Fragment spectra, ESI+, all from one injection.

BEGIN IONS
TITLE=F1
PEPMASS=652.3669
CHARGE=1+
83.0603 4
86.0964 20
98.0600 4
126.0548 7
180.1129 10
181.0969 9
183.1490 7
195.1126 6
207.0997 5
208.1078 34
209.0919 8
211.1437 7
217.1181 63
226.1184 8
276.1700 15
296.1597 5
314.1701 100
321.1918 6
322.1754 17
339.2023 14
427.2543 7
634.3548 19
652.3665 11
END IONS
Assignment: C30H50N7O9+; most likely C30H49N7O9 as [M+H]+. No structure assigned. Class: Polypeptides. RT 126 s.
Fragment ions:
- 83.0603: C4H7N2+
- 86.0964: C5H12N+
- 98.0600: C5H8NO+
- 126.0548: C6H8NO2+
- 180.1129: C9H14N3O+
- 181.0969: C9H13N2O2+
- 183.1490: C10H19N2O+
- 195.1126: C10H15N2O2+
- 208.1078: C10H14N3O2+
- 209.0919: C10H13N2O3+
- 211.1437: C11H19N2O2+
- 217.1181: C9H17N2O4+
- 226.1184: C10H16N3O3+
- 276.1700: C15H22N3O2+
- 296.1597: C14H22N3O4+
- 314.1701: C14H24N3O5+
- 427.2543: C20H35N4O6+
- 634.3548: C30H48N7O8+ (H2O lost)
- 652.3665: C30H50N7O9+ precursor
Possible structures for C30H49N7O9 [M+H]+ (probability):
- CC(C)CC(NC(=O)C1CCCN1C(=O)C(N)CCC(N)=O)C(=O)N1CCCC1C(=O)N1CCCC1C(=O)NC(C(=O)O)C(C)O (in silico), p=0.16
- not listed, p=0.84

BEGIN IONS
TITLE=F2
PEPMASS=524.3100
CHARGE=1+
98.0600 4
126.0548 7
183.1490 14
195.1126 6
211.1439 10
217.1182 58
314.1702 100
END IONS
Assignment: C25H42N5O7+; most likely C25H41N5O7 as [M+H]+. No structure assigned. Class: Polypeptides. RT 107 s.
Fragment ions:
- 98.0600: C5H8NO+
- 126.0548: C6H8NO2+
- 183.1490: C10H19N2O+
- 195.1126: C10H15N2O2+
- 211.1439: C11H19N2O2+
- 217.1182: C9H17N2O4+
- 314.1702: C14H24N3O5+
Possible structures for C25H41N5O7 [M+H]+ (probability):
- CCC(C)C(NC(=O)C1CCCN1)C(=O)N1CCCC1C(=O)N1CCCC1C(=O)NC(C(=O)O)C(C)O (in silico), p=0.16
- CC(C)CC(NC(=O)C1CCCN1)C(=O)N1CCCC1C(=O)N1CCCC1C(=O)NC(C(=O)O)C(C)O (in silico), p=0.08
- not listed, p=0.76

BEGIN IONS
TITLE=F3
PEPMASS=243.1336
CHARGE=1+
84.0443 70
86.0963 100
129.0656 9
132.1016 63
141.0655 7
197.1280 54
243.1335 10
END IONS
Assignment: Composition C11H19N2O4+; not identified further. Class: Carboxylic acids and derivatives. RT 113 s.
Fragment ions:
- 84.0443: C4H6NO+
- 86.0963: C5H12N+
- 129.0656: C5H9N2O2+
- 132.1016: C6H14NO2+
- 141.0655: C6H9N2O2+
- 197.1280: C10H17N2O2+ (CH2O2 lost)
- 243.1335: C11H19N2O4+ precursor

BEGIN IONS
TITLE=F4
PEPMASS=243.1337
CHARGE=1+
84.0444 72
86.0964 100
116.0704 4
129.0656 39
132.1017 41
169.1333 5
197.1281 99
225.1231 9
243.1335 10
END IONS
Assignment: C11H19N2O4+; most likely C11H18N2O4 as [M+H]+. No structure assigned. Class: Carboxylic acids and derivatives. RT 106 s.
Fragment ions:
- 84.0444: C4H6NO+
- 86.0964: C5H12N+
- 116.0704: C5H10NO2+
- 129.0656: C5H9N2O2+
- 132.1017: C6H14NO2+
- 169.1333: C9H17N2O+ (C2H2O3 lost)
- 197.1281: C10H17N2O2+ (CH2O2 lost)
- 225.1231: C11H17N2O3+ (H2O lost)
- 243.1335: C11H19N2O4+ precursor
Possible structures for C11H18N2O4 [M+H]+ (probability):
- 3-(5-butan-2-yl-3,6-dioxopiperazin-2-yl)propanoic acid, CCC(C)C1NC(=O)C(CCC(=O)O)NC1=O, p=0.07
- PyroglutamylIsoleucine, CCC(C)C(NC(=O)C1CCC(=O)N1)C(=O)O, p=0.06
- Pyroglutamylleucine, CC(C)CC(NC(=O)C1CCC(=O)N1)C(=O)O, p=0.05
- not listed, p=0.82

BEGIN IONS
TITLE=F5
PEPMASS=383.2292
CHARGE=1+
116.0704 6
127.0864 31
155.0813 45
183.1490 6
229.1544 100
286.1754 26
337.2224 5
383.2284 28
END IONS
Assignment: C18H31N4O5+; most likely C18H30N4O5 as [M+H]+. No structure assigned. Class: Polypeptides. RT 105 s.
Fragment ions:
- 116.0704: C5H10NO2+
- 127.0864: C6H11N2O+
- 155.0813: C7H11N2O2+
- 183.1490: C10H19N2O+
- 229.1544: C11H21N2O3+
- 286.1754: C13H24N3O4+ (C5H7NO lost)
- 337.2224: C17H29N4O3+ (CH2O2 lost)
- 383.2284: C18H31N4O5+ precursor
Possible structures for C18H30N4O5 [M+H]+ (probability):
- CCC(C)C(NC(=O)C1CCCN1C(=O)CNC(=O)C1CCCN1)C(=O)O (in silico), p=0.09
- CC(C)CC(NC(=O)C1CCCN1C(=O)CNC(=O)C1CCCN1)C(=O)O (in silico), p=0.05
- not listed, p=0.86

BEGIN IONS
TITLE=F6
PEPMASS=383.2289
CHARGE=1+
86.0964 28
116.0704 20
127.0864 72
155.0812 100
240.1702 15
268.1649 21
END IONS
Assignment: C18H31N4O5+; most likely C18H30N4O5 as [M+H]+. No structure assigned. Class: Polypeptides. RT 115 s.
Fragment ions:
- 86.0964: C5H12N+
- 116.0704: C5H10NO2+
- 127.0864: C6H11N2O+
- 155.0812: C7H11N2O2+
- 240.1702: C12H22N3O2+
- 268.1649: C13H22N3O3+
Possible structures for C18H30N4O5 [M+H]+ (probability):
- CCC(C)C(NC(=O)C1CCCN1C(=O)CN)C(=O)N1CCCC1C(=O)O, p=0.18
- CC(C)CC(NC(=O)C1CCCN1C(=O)CN)C(=O)N1CCCC1C(=O)O (in silico), p=0.08
- not listed, p=0.74

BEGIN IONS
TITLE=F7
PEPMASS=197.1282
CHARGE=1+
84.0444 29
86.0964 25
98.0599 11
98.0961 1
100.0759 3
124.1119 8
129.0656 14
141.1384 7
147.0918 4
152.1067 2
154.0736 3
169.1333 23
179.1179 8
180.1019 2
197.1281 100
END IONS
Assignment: Composition C10H17N2O2+; not identified further. May be an in-source fragment. RT 109 s.
Fragment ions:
- 84.0444: C4H6NO+
- 86.0964: C5H12N+
- 98.0599: C5H8NO+ (C5H9NO lost)
- 98.0961: C6H12N+ (C4H5NO2 lost)
- 100.0759: C5H10NO+ (C5H7NO lost)
- 124.1119: C8H14N+ (C2H3NO2 lost)
- 129.0656: C5H9N2O2+ (C5H8 lost)
- 141.1384: C8H17N2+ (C2O2 lost)
- 147.0918: C9H11N2+ (CH6O2 lost)
- 152.1067: C9H14NO+ (CH3NO lost)
- 169.1333: C9H17N2O+ (CO lost)
- 179.1179: C10H15N2O+ (H2O lost)
- 180.1019: C10H14NO2+ (NH3 lost)
- 197.1281: C10H17N2O2+ precursor

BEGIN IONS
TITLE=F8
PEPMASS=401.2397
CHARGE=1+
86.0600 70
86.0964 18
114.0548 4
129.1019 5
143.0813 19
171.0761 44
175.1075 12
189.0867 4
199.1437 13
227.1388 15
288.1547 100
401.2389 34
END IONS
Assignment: C18H33N4O6+; most likely C18H32N4O6 as [M+H]+. No structure assigned. Class: Carboxylic acids and derivatives. RT 112 s.
Fragment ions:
- 86.0600: C4H8NO+
- 86.0964: C5H12N+
- 114.0548: C5H8NO2+
- 129.1019: C6H13N2O+
- 143.0813: C6H11N2O2+
- 171.0761: C7H11N2O3+
- 175.1075: C7H15N2O3+
- 189.0867: C7H13N2O4+
- 199.1437: C10H19N2O2+
- 227.1388: C11H19N2O3+
- 288.1547: C12H22N3O5+
- 401.2389: C18H33N4O6+ precursor

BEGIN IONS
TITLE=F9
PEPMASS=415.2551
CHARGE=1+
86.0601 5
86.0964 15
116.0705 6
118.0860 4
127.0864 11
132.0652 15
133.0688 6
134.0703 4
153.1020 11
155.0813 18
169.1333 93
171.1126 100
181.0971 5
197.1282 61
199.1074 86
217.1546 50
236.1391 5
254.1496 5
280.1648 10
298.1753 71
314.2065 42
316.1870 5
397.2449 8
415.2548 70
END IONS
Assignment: C19H35N4O6+; most likely C19H34N4O6 as [M+H]+. No structure assigned. Class: Polypeptides. RT 106 s.
Fragment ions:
- 86.0601: C4H8NO+
- 86.0964: C5H12N+
- 116.0705: C5H10NO2+
- 118.0860: C5H12NO2+
- 127.0864: C6H11N2O+
- 132.0652: C5H10NO3+
- 153.1020: C8H13N2O+
- 155.0813: C7H11N2O2+
- 169.1333: C9H17N2O+
- 171.1126: C8H15N2O2+
- 181.0971: C9H13N2O2+
- 197.1282: C10H17N2O2+
- 199.1074: C9H15N2O3+
- 217.1546: C10H21N2O3+
- 236.1391: C12H18N3O2+
- 254.1496: C12H20N3O3+
- 280.1648: C14H22N3O3+
- 298.1753: C14H24N3O4+
- 314.2065: C15H28N3O4+
- 316.1870: C14H26N3O5+ (C5H9NO lost)
- 397.2449: C19H33N4O5+ (H2O lost)
- 415.2548: C19H35N4O6+ precursor
Possible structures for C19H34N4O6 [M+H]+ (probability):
- CC(C)C(NC(=O)C(NC(=O)C1CCCN1C(=O)C(N)C(C)O)C(C)C)C(=O)O (in silico), p=0.18
- not listed, p=0.82

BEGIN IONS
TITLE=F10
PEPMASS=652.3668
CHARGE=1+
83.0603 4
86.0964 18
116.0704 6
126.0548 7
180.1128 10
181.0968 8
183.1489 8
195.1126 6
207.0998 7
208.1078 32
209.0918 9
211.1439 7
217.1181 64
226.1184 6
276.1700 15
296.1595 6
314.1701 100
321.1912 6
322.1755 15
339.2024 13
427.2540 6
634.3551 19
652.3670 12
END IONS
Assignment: C30H50N7O9+; most likely C30H49N7O9 as [M+H]+. No structure assigned. Class: Polypeptides. RT 114 s.
Fragment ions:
- 83.0603: C4H7N2+
- 86.0964: C5H12N+
- 116.0704: C5H10NO2+
- 126.0548: C6H8NO2+
- 180.1128: C9H14N3O+
- 181.0968: C9H13N2O2+
- 183.1489: C10H19N2O+
- 195.1126: C10H15N2O2+
- 208.1078: C10H14N3O2+
- 209.0918: C10H13N2O3+
- 211.1439: C11H19N2O2+
- 217.1181: C9H17N2O4+
- 226.1184: C10H16N3O3+
- 276.1700: C15H22N3O2+
- 296.1595: C14H22N3O4+
- 314.1701: C14H24N3O5+
- 427.2540: C20H35N4O6+
- 634.3551: C30H48N7O8+ (H2O lost)
- 652.3670: C30H50N7O9+ precursor
Possible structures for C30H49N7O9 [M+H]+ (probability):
- CC(C)CC(NC(=O)C1CCCN1C(=O)C(N)CCC(N)=O)C(=O)N1CCCC1C(=O)N1CCCC1C(=O)NC(C(=O)O)C(C)O (in silico), p=0.16
- not listed, p=0.84

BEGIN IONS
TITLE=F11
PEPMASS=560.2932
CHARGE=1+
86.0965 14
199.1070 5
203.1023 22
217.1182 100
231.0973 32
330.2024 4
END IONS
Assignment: C24H42N5O10+; most likely C24H41N5O10 as [M+H]+. No structure assigned. Class: Polypeptides. RT 111 s.
Fragment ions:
- 86.0965: C5H12N+
- 199.1070: C9H15N2O3+
- 203.1023: C8H15N2O4+
- 217.1182: C9H17N2O4+
- 231.0973: C9H15N2O5+
- 330.2024: C15H28N3O5+
Possible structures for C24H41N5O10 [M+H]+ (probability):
- CCC(C)C(NC(=O)C(CCC(=O)O)NC(=O)C(N)C(C)O)C(=O)N1CCCC1C(=O)NC(C(=O)O)C(C)O (in silico), p=0.12
- CC(C)CC(NC(=O)C(CCC(=O)O)NC(=O)C(N)C(C)O)C(=O)N1CCCC1C(=O)NC(C(=O)O)C(C)O (in silico), p=0.07
- not listed, p=0.81

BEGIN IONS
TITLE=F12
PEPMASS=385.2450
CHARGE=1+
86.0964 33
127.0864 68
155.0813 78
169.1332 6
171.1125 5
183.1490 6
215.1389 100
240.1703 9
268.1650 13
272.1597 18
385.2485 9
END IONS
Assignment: C18H33N4O5+; most likely C18H32N4O5 as [M+H]+. No structure assigned. Class: Polypeptides. RT 112 s.
Fragment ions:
- 86.0964: C5H12N+
- 127.0864: C6H11N2O+
- 155.0813: C7H11N2O2+
- 169.1332: C9H17N2O+
- 171.1125: C8H15N2O2+
- 183.1490: C10H19N2O+
- 215.1389: C10H19N2O3+
- 240.1703: C12H22N3O2+
- 268.1650: C13H22N3O3+
- 272.1597: C12H22N3O4+
- 385.2485: C18H33N4O5+ precursor
Possible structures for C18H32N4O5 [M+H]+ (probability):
- CCC(C)C(N)C(=O)NCC(=O)N1CCCC1C(=O)NC(C(=O)O)C(C)C (in silico), p=0.11
- CC(C)CC(N)C(=O)NCC(=O)N1CCCC1C(=O)NC(C(=O)O)C(C)C (in silico), p=0.11
- not listed, p=0.78

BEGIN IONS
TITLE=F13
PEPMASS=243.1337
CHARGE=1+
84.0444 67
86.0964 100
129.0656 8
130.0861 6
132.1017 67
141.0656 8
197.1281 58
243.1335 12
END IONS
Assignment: Composition C11H19N2O4+; not identified further. Class: Carboxylic acids and derivatives. RT 119 s.
Fragment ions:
- 84.0444: C4H6NO+
- 86.0964: C5H12N+
- 129.0656: C5H9N2O2+
- 130.0861: C6H12NO2+
- 132.1017: C6H14NO2+
- 141.0656: C6H9N2O2+
- 197.1281: C10H17N2O2+ (CH2O2 lost)
- 243.1335: C11H19N2O4+ precursor

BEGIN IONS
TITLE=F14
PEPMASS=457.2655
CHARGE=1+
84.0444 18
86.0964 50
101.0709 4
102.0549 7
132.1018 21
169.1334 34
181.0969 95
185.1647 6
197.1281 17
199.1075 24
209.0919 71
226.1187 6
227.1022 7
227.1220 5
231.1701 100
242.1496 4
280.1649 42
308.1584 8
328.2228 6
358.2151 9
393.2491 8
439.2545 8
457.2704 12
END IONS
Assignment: C21H37N4O7+; most likely C21H36N4O7 as [M+H]+. No structure assigned. Class: Polypeptides. RT 126 s.
Fragment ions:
- 84.0444: C4H6NO+
- 86.0964: C5H12N+
- 101.0709: C4H9N2O+
- 102.0549: C4H8NO2+
- 132.1018: C6H14NO2+
- 169.1334: C9H17N2O+
- 181.0969: C9H13N2O2+
- 185.1647: C10H21N2O+
- 197.1281: C10H17N2O2+
- 199.1075: C9H15N2O3+
- 209.0919: C10H13N2O3+
- 226.1187: C10H16N3O3+
- 227.1022: C10H15N2O4+
- 231.1701: C11H23N2O3+
- 242.1496: C11H20N3O3+
- 280.1649: C14H22N3O3+
- 308.1584: C15H22N3O4+
- 328.2228: C16H30N3O4+
- 393.2491: C20H33N4O4+ (CH2O2 + H2O lost)
- 439.2545: C21H35N4O6+ (H2O lost)
- 457.2704: C21H37N4O7+ precursor
Possible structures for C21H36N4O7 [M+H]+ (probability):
- CC(C)CC(NC(=O)C(NC(=O)C1CCCN1C(=O)C(N)CCC(=O)O)C(C)C)C(=O)O (in silico), p=0.06
- CCC(C)C(NC(=O)C(NC(=O)C1CCCN1C(=O)C(N)CCC(=O)O)C(C)C)C(=O)O (in silico), p=0.05
- not listed, p=0.89

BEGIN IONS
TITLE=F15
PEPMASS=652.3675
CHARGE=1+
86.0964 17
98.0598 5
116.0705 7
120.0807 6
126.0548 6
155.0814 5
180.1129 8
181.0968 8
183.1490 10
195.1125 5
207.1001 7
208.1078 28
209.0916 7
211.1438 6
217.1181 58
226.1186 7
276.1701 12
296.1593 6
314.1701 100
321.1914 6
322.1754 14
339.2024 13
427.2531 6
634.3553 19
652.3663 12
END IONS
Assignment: C30H50N7O9+; most likely C30H49N7O9 as [M+H]+. No structure assigned. Class: Polypeptides. RT 120 s.
Fragment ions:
- 86.0964: C5H12N+
- 98.0598: C5H8NO+
- 116.0705: C5H10NO2+
- 120.0807: C8H10N+
- 126.0548: C6H8NO2+
- 155.0814: C7H11N2O2+
- 180.1129: C9H14N3O+
- 181.0968: C9H13N2O2+
- 183.1490: C10H19N2O+
- 195.1125: C10H15N2O2+
- 208.1078: C10H14N3O2+
- 209.0916: C10H13N2O3+
- 211.1438: C11H19N2O2+
- 217.1181: C9H17N2O4+
- 226.1186: C10H16N3O3+
- 276.1701: C15H22N3O2+
- 296.1593: C14H22N3O4+
- 314.1701: C14H24N3O5+
- 634.3553: C30H48N7O8+ (H2O lost)
- 652.3663: C30H50N7O9+ precursor
Possible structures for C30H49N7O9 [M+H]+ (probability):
- CC(C)CC(NC(=O)C1CCCN1C(=O)C(N)CCC(N)=O)C(=O)N1CCCC1C(=O)N1CCCC1C(=O)NC(C(=O)O)C(C)O (in silico), p=0.16
- not listed, p=0.84

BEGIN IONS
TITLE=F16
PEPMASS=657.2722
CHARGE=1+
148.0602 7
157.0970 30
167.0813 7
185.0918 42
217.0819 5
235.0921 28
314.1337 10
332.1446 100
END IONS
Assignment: Composition C27H41N6O13+; not identified further. Class: Peptidomimetics. RT 106 s.
Fragment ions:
- 148.0602: C5H10NO4+
- 157.0970: C7H13N2O2+
- 167.0813: C8H11N2O2+
- 185.0918: C8H13N2O3+
- 235.0921: C8H15N2O6+
- 314.1337: C13H20N3O6+

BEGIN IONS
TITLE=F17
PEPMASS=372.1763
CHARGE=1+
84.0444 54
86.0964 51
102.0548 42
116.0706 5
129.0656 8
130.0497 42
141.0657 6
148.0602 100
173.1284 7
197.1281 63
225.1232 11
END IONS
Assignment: C16H26N3O7+; most likely C16H25N3O7 as [M+H]+. No structure assigned. Class: Polypeptides. RT 107 s.
Fragment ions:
- 84.0444: C4H6NO+
- 86.0964: C5H12N+
- 102.0548: C4H8NO2+
- 116.0706: C5H10NO2+
- 129.0656: C5H9N2O2+
- 130.0497: C5H8NO3+
- 141.0657: C6H9N2O2+
- 148.0602: C5H10NO4+
- 173.1284: C8H17N2O2+
- 197.1281: C10H17N2O2+
- 225.1232: C11H17N2O3+
Possible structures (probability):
- CC(C)CC(NC(=O)C1CCC(=O)N1)C(=O)NC(CCC(=O)O)C(=O)O as [M+H]+ (in silico), p=0.15
- Glu-Leu-Glu, CC(C)CC(NC(=O)C(N)CCC(=O)O)C(=O)NC(CCC(=O)O)C(=O)O as [M+H-H2O]+, p=0.10
- not listed, p=0.75

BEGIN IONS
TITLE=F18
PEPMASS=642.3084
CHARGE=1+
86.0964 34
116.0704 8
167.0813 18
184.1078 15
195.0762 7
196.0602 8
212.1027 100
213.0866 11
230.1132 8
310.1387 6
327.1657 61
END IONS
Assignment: Composition C27H44N7O11+; not identified further. Class: Polypeptides. RT 110 s.
Fragment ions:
- 86.0964: C5H12N+
- 116.0704: C5H10NO2+
- 167.0813: C8H11N2O2+
- 184.1078: C8H14N3O2+
- 195.0762: C9H11N2O3+
- 196.0602: C9H10NO4+
- 212.1027: C9H14N3O3+
- 213.0866: C9H13N2O4+
- 230.1132: C9H16N3O4+
- 310.1387: C14H20N3O5+

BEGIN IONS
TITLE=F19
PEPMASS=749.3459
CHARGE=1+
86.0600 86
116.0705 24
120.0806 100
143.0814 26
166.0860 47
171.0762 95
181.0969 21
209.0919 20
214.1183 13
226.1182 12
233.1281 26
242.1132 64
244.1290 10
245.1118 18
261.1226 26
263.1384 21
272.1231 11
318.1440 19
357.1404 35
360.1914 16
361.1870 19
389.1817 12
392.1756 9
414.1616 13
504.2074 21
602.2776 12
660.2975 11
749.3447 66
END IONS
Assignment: Formula only (level 4): C32H52N4O16, [M+H]+. RT 118 s.
Fragment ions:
- 86.0600: C4H8NO+
- 116.0705: C5H10NO2+
- 120.0806: C8H10N+
- 143.0814: C6H11N2O2+
- 166.0860: C9H12NO2+
- 171.0762: C7H11N2O3+
- 181.0969: C9H13N2O2+
- 209.0919: C10H13N2O3+
- 214.1183: C9H16N3O3+
- 226.1182: C10H16N3O3+
- 233.1281: C13H17N2O2+
- 242.1132: C10H16N3O4+
- 244.1290: C10H18N3O4+
- 245.1118: C10H17N2O5+
- 261.1226: C14H17N2O3+
- 263.1384: C14H19N2O3+
- 272.1231: C11H18N3O5+
- 318.1440: C16H20N3O4+
- 360.1914: C19H26N3O4+
- 414.1616: C15H28NO12+
- 504.2074: C22H34NO12+
- 660.2975: C29H46N3O14+ (C3H7NO2 lost)
- 749.3447: C32H53N4O16+ precursor

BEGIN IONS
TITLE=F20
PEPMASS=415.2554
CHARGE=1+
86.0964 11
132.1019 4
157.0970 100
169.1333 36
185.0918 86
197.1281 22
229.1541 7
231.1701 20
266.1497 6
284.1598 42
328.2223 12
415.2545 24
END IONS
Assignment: C19H35N4O6+; most likely C19H34N4O6 as [M+H]+. No structure assigned. RT 119 s.
Fragment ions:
- 86.0964: C5H12N+
- 132.1019: C6H14NO2+
- 157.0970: C7H13N2O2+
- 169.1333: C9H17N2O+
- 185.0918: C8H13N2O3+
- 197.1281: C10H17N2O2+
- 229.1541: C11H21N2O3+
- 231.1701: C11H23N2O3+
- 266.1497: C13H20N3O3+
- 284.1598: C13H22N3O4+
- 328.2223: C16H30N3O4+ (C3H5NO2 lost)
- 415.2545: C19H35N4O6+ precursor
Possible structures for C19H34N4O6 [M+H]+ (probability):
- CC(C)CC(NC(=O)C(NC(=O)C1CCCN1C(=O)C(N)CO)C(C)C)C(=O)O (in silico), p=0.09
- CCC(C)C(NC(=O)C(NC(=O)C1CCCN1C(=O)C(N)CO)C(C)C)C(=O)O (in silico), p=0.04
- not listed, p=0.87

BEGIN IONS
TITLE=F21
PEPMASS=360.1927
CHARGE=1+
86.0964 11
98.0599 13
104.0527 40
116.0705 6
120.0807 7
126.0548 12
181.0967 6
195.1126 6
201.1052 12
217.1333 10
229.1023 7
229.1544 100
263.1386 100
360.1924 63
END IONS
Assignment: Composition C19H26N3O4+; not identified further. May be an in-source fragment. RT 127 s.
Fragment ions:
- 86.0964: C5H12N+
- 98.0599: C5H8NO+
- 116.0705: C5H10NO2+
- 120.0807: C8H10N+
- 126.0548: C6H8NO2+
- 181.0967: C9H13N2O2+
- 195.1126: C10H15N2O2+
- 217.1333: C13H17N2O+
- 229.1544: C11H21N2O3+
- 263.1386: C14H19N2O3+ (C5H7NO lost)
- 360.1924: C19H26N3O4+ precursor

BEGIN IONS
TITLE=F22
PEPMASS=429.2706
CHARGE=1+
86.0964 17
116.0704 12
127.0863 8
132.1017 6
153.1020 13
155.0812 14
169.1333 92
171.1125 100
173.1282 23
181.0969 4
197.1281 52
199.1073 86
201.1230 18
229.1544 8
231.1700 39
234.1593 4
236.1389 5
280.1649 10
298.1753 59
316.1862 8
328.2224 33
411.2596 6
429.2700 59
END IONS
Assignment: Composition C20H37N4O6+; not identified further. Class: Polypeptides. RT 125 s.
Fragment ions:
- 86.0964: C5H12N+
- 116.0704: C5H10NO2+
- 127.0863: C6H11N2O+
- 132.1017: C6H14NO2+
- 153.1020: C8H13N2O+
- 155.0812: C7H11N2O2+
- 169.1333: C9H17N2O+
- 171.1125: C8H15N2O2+
- 173.1282: C8H17N2O2+
- 181.0969: C9H13N2O2+
- 197.1281: C10H17N2O2+
- 199.1073: C9H15N2O3+
- 201.1230: C9H17N2O3+
- 229.1544: C11H21N2O3+
- 231.1700: C11H23N2O3+
- 234.1593: C13H20N3O+
- 236.1389: C12H18N3O2+
- 280.1649: C14H22N3O3+
- 298.1753: C14H24N3O4+
- 316.1862: C14H26N3O5+
- 328.2224: C16H30N3O4+
- 411.2596: C20H35N4O5+ (H2O lost)
- 429.2700: C20H37N4O6+ precursor

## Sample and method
Sample origin: Pseudomonas
MS platform: Q Exactive
Study: Fractions Pseudomonas
